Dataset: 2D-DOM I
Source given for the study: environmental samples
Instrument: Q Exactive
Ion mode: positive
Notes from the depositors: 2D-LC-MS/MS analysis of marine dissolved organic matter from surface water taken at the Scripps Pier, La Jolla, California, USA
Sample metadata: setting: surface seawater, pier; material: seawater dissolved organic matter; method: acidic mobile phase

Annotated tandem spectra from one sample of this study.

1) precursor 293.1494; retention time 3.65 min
peak 124.0760 / 0.05 = C7H10NO+
peak 131.0707 / 0.05 = C6H11O3+
peak 136.0761 / 0.05 = C8H10NO+
peak 152.0707 / 0.10 = C8H10NO2+
peak 219.1129 / 0.05 = C12H15N2O2+
peak 230.1170 / 0.06
peak 233.1307 / 0.04
peak 247.1450 / 0.04 = C14H19N2O2+
peak 248.1275 / 0.05
peak 257.1298 / 0.04 = C15H17N2O2+
peak 261.1239 / 0.10 = C14H17N2O3+
peak 275.1397 / 0.18 = C15H19N2O3+
peak 276.1221 / 0.07
peak 293.1505 / 1.00 = C15H21N2O4+ precursor
ID: The ion is C15H21N2O4+.
Candidates for C15H20N2O4 [M+H]+, with the chance of each: Epiderstatin, CC1CC(C)C(O)=NC1=CC(=O)CC1CC(=O)N=C(O)C1, p=19%; Bripiodionen, CC(C)C1OC(=C2C(=O)C(CC(N)=O)N=C2O)C=CC1C, p=17%; CC1(C)CC(=O)C(C(=N)CC2CC(=O)NC(=O)C2)=C(O)C1, p=5%; CC1CC(C)C(O)=C(C(=N)CC2CC(=O)NC(=O)C2)C1=O, p=4%; something else, p=55%

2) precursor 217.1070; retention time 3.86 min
peak 83.0498 / 0.31 = C5H7O+
peak 97.0653 / 0.14 = C6H9O+
peak 101.0602 / 0.14 = C5H9O2+
peak 111.0445 / 1.00 = C6H7O2+
peak 115.0757 / 0.38 = C6H11O2+
peak 123.0808 / 0.08 = C8H11O+
peak 129.0548 / 0.81 = C6H9O3+
peak 139.0757 / 0.05 = C8H11O2+
peak 143.0706 / 0.18 = C7H11O3+
peak 143.0892 / 0.05
peak 147.0652 / 0.07 = C6H11O4+
peak 157.0860 / 0.05 = C8H13O3+
peak 161.0810 / 0.14 = C7H13O4+
peak 217.1090 / 0.37 = C10H17O5+ precursor
ID: The ion is C10H17O5+.

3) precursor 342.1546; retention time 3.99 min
peak 80.0502 / 0.98 = C5H6N+
peak 87.0447 / 0.49 = C4H7O2+
peak 97.0654 / 0.14 = C6H9O+
peak 98.0606 / 0.62 = C5H8NO+
peak 118.0656 / 0.15 = C8H8N+
peak 125.0601 / 0.15 = C7H9O2+
peak 143.0705 / 0.13 = C7H11O3+
peak 158.0812 / 0.23 = C7H12NO3+
peak 160.0757 / 0.23 = C10H10NO+
peak 184.0603 / 0.13 = C8H10NO4+
peak 192.1018 / 0.14 = C11H14NO2+
peak 210.1120 / 0.17 = C11H16NO3+
peak 282.1338 / 1.00 = C14H20NO5+
peak 342.1583 / 0.28 = C16H24NO7+ precursor
ID: The ion is C16H24NO7+.

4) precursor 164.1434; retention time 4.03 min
peak 120.0811 / 0.19 = C8H10N+
peak 135.1044 / 0.81 = C9H13N+•
peak 136.1122 / 0.23 = C9H14N+
peak 164.1435 / 1.00 = C11H18N+ precursor
ID: Likely formula C11H17N ([M+H]+, ion C11H18N+). Likely class: Benzene and substituted derivatives.
Candidates for C11H17N [M+H]+, with the chance of each: N,N-diethyl-3-methylaniline, CCN(CC)c1cccc(C)c1, p=48%; N,N-diethyl-4-methylaniline, CCN(CC)c1ccc(C)cc1, p=4%; something else, p=48%

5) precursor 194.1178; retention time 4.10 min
peak 107.0495 / 0.02 = C7H7O+
peak 110.0605 / 0.13 = C6H8NO+
peak 124.0758 / 0.01 = C7H10NO+
peak 134.0602 / 0.02 = C8H8NO+
peak 135.0442 / 0.32 = C8H7O2+
peak 149.0963 / 0.02 = C10H13O+
peak 152.1071 / 0.01 = C9H14NO+
peak 166.0865 / 0.02 = C9H12NO2+
peak 166.1224 / 0.02 = C10H16NO+
peak 176.1071 / 0.04 = C11H14NO+
peak 194.1177 / 1.00 = C11H16NO2+ precursor
ID: The ion is C11H16NO2+.

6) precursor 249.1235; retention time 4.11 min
peak 130.0653 / 0.10 = C9H8N+
peak 146.0602 / 0.18 = C9H8NO+
peak 157.0763 / 0.06 = C10H9N2+
peak 158.0601 / 1.00 = C10H8NO+
peak 175.0868 / 0.08 = C10H11N2O+
peak 203.1543 / 0.05
peak 217.0973 / 0.20 = C12H13N2O2+
peak 231.1494 / 0.25
peak 249.1225 / 0.08 = C13H17N2O3+ precursor
ID: The ion is C13H17N2O3+.

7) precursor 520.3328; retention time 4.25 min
peak 87.0446 / 0.09 = C4H7O2+
peak 89.0603 / 1.00 = C4H9O2+ (*CCOCCO)
peak 133.0860 / 0.67 = C6H13O3+ (*CCOCCOCCO)
peak 177.1122 / 0.19 = C8H17O4+ (*CCOCCOCCOCCO)
peak 503.3063 / 0.11 = C22H47O12+
ID: undecaethylene glycol, C22H46O12, [M+NH4]+, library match (level 2). SMILES OCCOCCOCCOCCOCCOCCOCCOCCOCCOCCOCCO Stereochemistry is not determined. Compound class: Organic oxygen compounds / Organooxygen compounds.

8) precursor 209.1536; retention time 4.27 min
peak 84.9603 / 0.71
peak 99.0810 / 0.49 = C6H11O+
peak 107.0859 / 0.46 = C8H11+
peak 123.0807 / 0.33 = C8H11O+
peak 123.1171 / 0.34 = C9H15+
peak 125.0964 / 0.41 = C8H13O+
peak 133.1014 / 0.55 = C10H13+
peak 139.1119 / 0.85 = C9H15O+
peak 163.1483 / 0.49 = C12H19+
peak 164.1069 / 0.35
peak 168.0656 / 0.43
peak 181.0974 / 0.66
peak 191.1431 / 0.37 = C13H19O+
peak 209.1534 / 1.00 = C13H21O2+ precursor
ID: The ion is C13H21O2+.
Candidates for C13H20O2 [M+H]+, with the chance of each: CC(=O)C=CC12OC1(C)CCCC2(C)C, p=32%; hydroxy-beta-ionone, CC(=O)C=CC1=C(C)CC(O)CC1(C)C, p=4%; something else, p=64%

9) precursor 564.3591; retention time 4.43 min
peak 87.0447 / 0.11 = C4H7O2+
peak 89.0603 / 1.00 = C4H9O2+ (*CCOCCO)
peak 133.0861 / 0.68 = C6H13O3+ (*CCOCCOCCO)
peak 177.1122 / 0.20 = C8H17O4+ (*CCOCCOCCOCCO)
peak 547.3323 / 0.08 = C24H51O13+
ID: C24H50O13, seen as [M+NH4]+. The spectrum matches dodecaethylene glycol, OCCOCCOCCOCCOCCOCCOCCOCCOCCOCCOCCOCCO (MSI level 2). Regioisomers cannot be ruled out by MS2. (Organic oxygen compounds / Organooxygen compounds)

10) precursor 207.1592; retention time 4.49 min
peak 99.0808 / 0.06 = C6H11O+
peak 105.0701 / 0.08 = C8H9+
peak 117.0912 / 0.47 = C6H13O2+
peak 119.0857 / 0.10 = C9H11+
peak 123.0804 / 0.07 = C8H11O+
peak 131.1069 / 1.00 = C7H15O2+
peak 133.1012 / 0.06
peak 147.0806 / 0.10
peak 149.0235 / 0.11
peak 149.0963 / 0.28
peak 161.0969 / 0.11
peak 175.0870 / 0.21
peak 189.0912 / 0.14
peak 190.0867 / 0.07
ID: Likely formula C10H22O4 ([M+H]+, ion C10H23O4+). Likely class: Organooxygen compounds.
Candidates for C10H22O4 [M+H]+, with the chance of each: COCC(C)OCC(C)OCC(C)O, p=16%; 3-[3-(3-methoxypropoxy)propoxy]propan-1-ol, COCCCOCCCOCCCO, p=4%; something else, p=80%

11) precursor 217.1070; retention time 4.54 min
peak 83.0497 / 0.16 = C5H7O+
peak 89.0602 / 0.09 = C4H9O2+
peak 101.0600 / 0.16 = C5H9O2+
peak 111.0443 / 0.59 = C6H7O2+
peak 127.0754 / 0.05 = C7H11O2+
peak 129.0546 / 0.25 = C6H9O3+
peak 155.0701 / 1.00 = C8H11O3+
peak 173.0807 / 0.89 = C8H13O4+
peak 199.0963 / 0.10 = C10H15O4+
peak 217.1068 / 0.64 = C10H17O5+ precursor
ID: The ion is C10H17O5+.

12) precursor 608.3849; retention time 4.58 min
peak 87.0447 / 0.13 = C4H7O2+
peak 89.0603 / 1.00 = C4H9O2+
peak 131.0705 / 0.05
peak 133.0861 / 0.70 = C6H13O3+
peak 177.1123 / 0.19 = C8H17O4+
peak 591.3576 / 0.06
ID: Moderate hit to HO-PEG13-OH, OCCOCCOCCOCCOCCOCCOCCOCCOCCOCCOCCOCCOCCO; C26H54O14 as [M+NH4]+. The formula is firmer than the structure.

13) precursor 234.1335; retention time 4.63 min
peak 89.0602 / 0.04 = C4H9O2+
peak 101.0601 / 0.04 = C5H9O2+
peak 111.0443 / 0.23 = C6H7O2+
peak 129.0547 / 0.06 = C6H9O3+
peak 155.0702 / 0.35 = C8H11O3+
peak 173.0808 / 0.50 = C8H13O4+
peak 199.0964 / 0.08 = C10H15O4+
peak 217.1069 / 1.00 = C10H17O5+
ID: The ion is C10H20NO5+.

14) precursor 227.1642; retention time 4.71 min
peak 99.0445 / 0.16 = C5H7O2+
peak 99.0809 / 0.20
peak 107.0859 / 0.11 = C8H11+
peak 109.1016 / 1.00 = C8H13+
peak 121.1014 / 0.12 = C9H13+
peak 123.0807 / 0.34 = C8H11O+
peak 127.1119 / 0.30 = C8H15O+
peak 133.1013 / 0.17 = C10H13+
peak 149.1326 / 0.14 = C11H17+
peak 151.1119 / 0.63 = C10H15O+
peak 169.1223 / 0.13 = C10H17O2+
peak 173.1326 / 0.13 = C13H17+
peak 191.1431 / 0.20 = C13H19O+
peak 209.1537 / 0.36 = C13H21O2+
ID: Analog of 7-methylidene-10-oxo-4-propan-2-ylundec-5-enoic acid (C=C(C=CC(CCC(=O)O)C(C)C)CCC(C)=O); mass difference -26.0157, -C2H2. Formula C13H22O3, [M+H]+. The formula is firmer than the structure.

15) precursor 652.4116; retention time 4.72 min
peak 87.0446 / 0.14 = C4H7O2+
peak 89.0603 / 1.00 = C4H9O2+
peak 131.0701 / 0.05 = C6H11O3+
peak 133.0861 / 0.69 = C6H13O3+
peak 177.1123 / 0.19 = C8H17O4+
ID: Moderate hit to HO-PEG14-OH, OCCOCCOCCOCCOCCOCCOCCOCCOCCOCCOCCOCCOCCOCCO; C28H58O15 as [M+NH4]+. The formula is firmer than the structure.

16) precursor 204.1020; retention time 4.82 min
peak 97.0289 / 1.00 = C5H5O2+
peak 107.0734 / 0.63 = C7H9N+•
peak 108.0812 / 0.78 = C7H10N+
peak 127.0754 / 0.04 = C7H11O2+
peak 169.1225 / 0.06
peak 186.0915 / 0.08 = C12H12NO+
peak 204.1015 / 0.09 = C12H14NO2+ precursor
ID: The ion is C12H14NO2+.

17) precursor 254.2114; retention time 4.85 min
peak 81.0705 / 0.05 = C6H9+
peak 83.0860 / 0.05 = C6H11+
peak 95.0863 / 0.09 = C7H11+
peak 107.0857 / 0.05 = C8H11+
peak 109.1015 / 0.15 = C8H13+
peak 119.0856 / 0.04 = C9H11+
peak 121.1014 / 0.06 = C9H13+
peak 135.1167 / 0.04 = C10H15+
peak 149.0965 / 0.08
peak 208.2062 / 0.09 = C14H26N+
peak 219.1746 / 0.05 = C15H23O+
peak 236.2010 / 0.14 = C15H26NO+
peak 237.1119 / 0.06
peak 254.2115 / 1.00 = C15H28NO2+ precursor
ID: The ion is C15H28NO2+.

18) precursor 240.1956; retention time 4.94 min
peak 86.0605 / 0.12 = C4H8NO+
peak 87.0445 / 0.25 = C4H7O2+
peak 98.0602 / 0.07 = C5H8NO+
peak 104.0710 / 1.00 = C4H10NO2+
peak 116.0707 / 0.08 = C5H10NO2+
peak 170.1175 / 0.12 = C9H16NO2+
peak 172.1333 / 0.59 = C9H18NO2+
peak 180.1016 / 0.04
peak 222.1837 / 0.04
peak 223.0975 / 0.05
peak 240.1956 / 0.95 = C14H26NO2+ precursor
ID: Likely formula C14H25NO2 ([M+H]+, ion C14H26NO2+).
Candidates for C14H25NO2 [M+H]+, with the chance of each: CC(C)=CCN(CC=C(C)C)CCCC(=O)O (in silico), p=11%; something else, p=89%

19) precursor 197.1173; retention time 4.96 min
peak 93.0705 / 0.11 = C7H9+
peak 105.0705 / 0.08 = C8H9+
peak 107.0858 / 0.26 = C8H11+
peak 109.1015 / 0.07 = C8H13+
peak 119.0858 / 0.06 = C9H11+
peak 121.0648 / 0.05 = C8H9O+
peak 133.1013 / 0.36 = C10H13+
peak 135.1171 / 0.46 = C10H15+
peak 137.0961 / 0.07 = C9H13O+
peak 139.0755 / 0.08
peak 151.1118 / 0.07 = C10H15O+
peak 161.0962 / 0.26 = C11H13O+
peak 179.1068 / 1.00 = C11H15O2+
peak 197.1172 / 0.92 = C11H17O3+ precursor
ID: Loliolide, C11H16O3, [M+H]+, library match (level 2). SMILES CC1(C)CC(O)CC2(C)OC(=O)C=C12 Stereochemistry is not determined. Compound class: Organoheterocyclic compounds / Benzofurans.

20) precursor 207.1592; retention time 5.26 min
peak 83.0861 / 0.06 = C6H11+
peak 89.0603 / 1.00 = C4H9O2+
peak 101.0965 / 0.11 = C6H13O+
peak 107.0707 / 0.05 = C4H11O3+
peak 133.0861 / 0.13 = C6H13O3+
peak 151.0966 / 0.10 = C6H15O4+
ID: The ion is C10H23O4+. Likely class: Organooxygen compounds.
